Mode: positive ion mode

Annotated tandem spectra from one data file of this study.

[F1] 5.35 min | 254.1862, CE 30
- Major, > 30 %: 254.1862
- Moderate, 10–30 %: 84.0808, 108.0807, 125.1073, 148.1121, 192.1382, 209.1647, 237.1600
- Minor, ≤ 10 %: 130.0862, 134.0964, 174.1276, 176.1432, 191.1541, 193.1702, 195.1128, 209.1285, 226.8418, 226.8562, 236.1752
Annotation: C13H24N3O2+; most likely C13H23N3O2 as [M+H]+. No structure assigned.
Annotated peaks: 254.1862 = C13H24N3O2+ precursor; 237.1600 = C13H21N2O2+ (loss of NH3); 236.1752 = C13H22N3O+ (loss of H2O); 209.1647 = C12H21N2O+ (loss of CH3NO); 209.1285 = C11H17N2O2+ (loss of C2H7N); 195.1128 = C10H15N2O2+ (loss of C3H9N); 193.1702 = C12H21N2+ (loss of CH3NO2); 192.1382 = C12H18NO+ (loss of CH6N2O); 191.1541 = C12H19N2+ (loss of CH5NO2); 176.1432 = C12H18N+ (loss of CH6N2O2); 174.1276 = C12H16N+ (loss of CH8N2O2); 148.1121 = C10H14N+; 134.0964 = C9H12N+; 130.0862 = C6H12NO2+; 125.1073 = C7H13N2+; 108.0807 = C7H10N+; 84.0808 = C5H10N+

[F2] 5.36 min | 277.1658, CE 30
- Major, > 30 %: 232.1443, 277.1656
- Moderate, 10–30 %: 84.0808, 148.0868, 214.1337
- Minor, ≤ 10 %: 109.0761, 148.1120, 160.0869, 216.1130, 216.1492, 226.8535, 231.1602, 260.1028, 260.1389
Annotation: C14H21N4O2+; most likely C14H20N4O2 as [M+H]+. No structure assigned.
Annotated peaks: 277.1656 = C14H21N4O2+ precursor; 260.1389 = C14H18N3O2+ (loss of NH3); 232.1443 = C13H18N3O+ (loss of CH3NO); 231.1602 = C13H19N4+ (loss of CH2O2); 216.1492 = C13H18N3+ (loss of CH3NO2); 216.1130 = C12H14N3O+ (loss of C2H7NO); 214.1337 = C13H16N3+ (loss of CH5NO2); 160.0869 = C9H10N3+; 148.1120 = C10H14N+; 148.0868 = C8H10N3+; 109.0761 = C6H9N2+; 84.0808 = C5H10N+

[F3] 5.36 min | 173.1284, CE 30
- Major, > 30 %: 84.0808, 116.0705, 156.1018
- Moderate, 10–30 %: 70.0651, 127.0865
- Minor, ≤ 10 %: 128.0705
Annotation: Composition C8H17N2O2+; not identified further.
Annotated peaks: 156.1018 = C8H14NO2+ (loss of NH3); 128.0705 = C6H10NO2+ (loss of C2H7N); 127.0865 = C6H11N2O+ (loss of C2H6O); 116.0705 = C5H10NO2+ (loss of C3H7N); 84.0808 = C5H10N+ (loss of C3H7NO2); 70.0651 = C4H8N+
